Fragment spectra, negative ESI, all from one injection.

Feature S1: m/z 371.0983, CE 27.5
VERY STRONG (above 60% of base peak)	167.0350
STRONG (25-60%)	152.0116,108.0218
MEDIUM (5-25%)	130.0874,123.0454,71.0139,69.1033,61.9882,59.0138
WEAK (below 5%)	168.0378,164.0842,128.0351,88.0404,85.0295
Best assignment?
Fragments: 167.0350 C8H7O4-, 123.0454 C7H7O2-, 59.0138 C2H3O2-. C16H19O10-; most likely C16H20O10 as [M-H]-. No structure assigned. Class: Tannins. Confidence 0.96.
Candidates for C16H20O10 [M-H]-, with the chance of each: COc1cc(C(=O)O)ccc1OC1OC(COC(C)=O)C(O)C(O)C1O (in silico): 0.12; something else: 0.88

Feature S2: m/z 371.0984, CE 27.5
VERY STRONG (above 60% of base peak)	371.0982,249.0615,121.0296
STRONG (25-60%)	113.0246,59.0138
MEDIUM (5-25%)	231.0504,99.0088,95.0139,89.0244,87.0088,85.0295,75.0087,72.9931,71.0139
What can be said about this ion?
Assigned ions: 249.0615 C9H13O8-, 121.0296 C7H5O2-, 59.0138 C2H3O2-. C16H20O10, seen as [M-H]-. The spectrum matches 6-(3-benzoyloxy-2-hydroxypropoxy)-3,4,5-trihydroxyoxane-2-carboxylic acid, O=C(OCC(O)COC1OC(C(=O)O)C(O)C(O)C1O)c1ccccc1 (MSI level 2). No standard was run, so an isomer is possible. Class: Organic oxygen compounds > Organooxygen compounds.

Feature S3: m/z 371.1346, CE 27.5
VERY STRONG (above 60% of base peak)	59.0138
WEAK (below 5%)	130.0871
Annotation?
Composition C17H23O9-; not identified further. Confidence 0.92.

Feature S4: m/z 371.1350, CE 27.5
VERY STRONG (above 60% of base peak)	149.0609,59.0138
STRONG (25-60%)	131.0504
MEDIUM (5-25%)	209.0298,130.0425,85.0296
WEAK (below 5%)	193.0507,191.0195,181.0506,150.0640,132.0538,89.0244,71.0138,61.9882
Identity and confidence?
Assigned ions: 209.0298 C6H9O8-, 191.0195 C6H7O7-, 149.0609 C9H9O2-, 131.0504 C9H7O-, 85.0296 C4H5O2-, 59.0138 C2H3O2-. Composition C17H23O9-; not identified further. Confidence 1.00.
Candidates for C15H20O7 [M+CH3COO]-, with the chance of each: OCC=Cc1ccc(OC2OC(CO)C(O)C(O)C2O)cc1: 0.25; something else: 0.75

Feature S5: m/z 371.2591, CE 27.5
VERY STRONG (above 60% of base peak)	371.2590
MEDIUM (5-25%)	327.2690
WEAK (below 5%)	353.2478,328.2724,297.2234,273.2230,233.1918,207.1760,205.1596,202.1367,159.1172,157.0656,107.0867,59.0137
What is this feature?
Assigned ions: 327.2690 C23H35O-, 273.2230 C19H29O-, 207.1760 C14H23O-, 205.1596 C14H21O-, 157.0656 C11H9O-, 59.0137 C2H3O2-. C24H35O3-; most likely C24H36O3 as [M-H]-. No structure assigned. Confidence 0.99.
Candidates for C24H36O3 [M-H]-, with the chance of each: 9-oxo-10-phenyloctadec-10-enoic acid, CCCCCCCC=C(C(=O)CCCCCCCC(=O)O)c1ccccc1: 0.09; 8-oxo-9-phenyloctadec-9-enoic acid, CCCCCCCCC=C(C(=O)CCCCCCC(=O)O)c1ccccc1: 0.08; CCCCCC=CC=C1C(=O)C=CC1CC=CCCCCCCCC(=O)O (in silico): 0.06; CCCCCCCCCC1C(=O)C=CC1=CC=CCC=CCCCC(=O)O (in silico): 0.05; CCCCCC1(CC=CC2C=CC(=O)C2CC=CCCCC(=O)O)CCC1 (in silico): 0.03; something else: 0.69

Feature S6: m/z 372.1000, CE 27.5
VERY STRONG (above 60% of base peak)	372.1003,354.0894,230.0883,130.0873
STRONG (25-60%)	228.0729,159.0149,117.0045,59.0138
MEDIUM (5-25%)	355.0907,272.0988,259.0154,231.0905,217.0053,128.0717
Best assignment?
Peaks explained: 354.0894 C16H15F3N3OS-, 217.0053 C8H4F3N2S-, 130.0873 C6H12NO2-, 128.0717 C6H10NO2-, 59.0138 C2H3O2-. Formula C16H18F3N3O2S ([M-H]-), rings plus double bonds: 8. No structure assigned.

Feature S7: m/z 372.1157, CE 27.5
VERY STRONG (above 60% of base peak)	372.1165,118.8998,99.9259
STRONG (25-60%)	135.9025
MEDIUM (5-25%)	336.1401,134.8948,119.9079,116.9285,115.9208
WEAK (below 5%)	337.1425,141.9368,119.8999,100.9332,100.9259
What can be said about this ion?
Not annotated.

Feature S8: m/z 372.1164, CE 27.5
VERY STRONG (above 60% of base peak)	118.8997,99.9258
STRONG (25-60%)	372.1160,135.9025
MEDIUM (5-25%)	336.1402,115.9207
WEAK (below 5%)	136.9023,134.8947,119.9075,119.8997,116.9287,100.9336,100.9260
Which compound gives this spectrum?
Unassigned.

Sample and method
Study organism: Rostellularia procumbens
Mass spectrometer: Q Exactive
Data set: Reference metabolome of Rostellularia procumbens, several tissues, redundant spectra removed
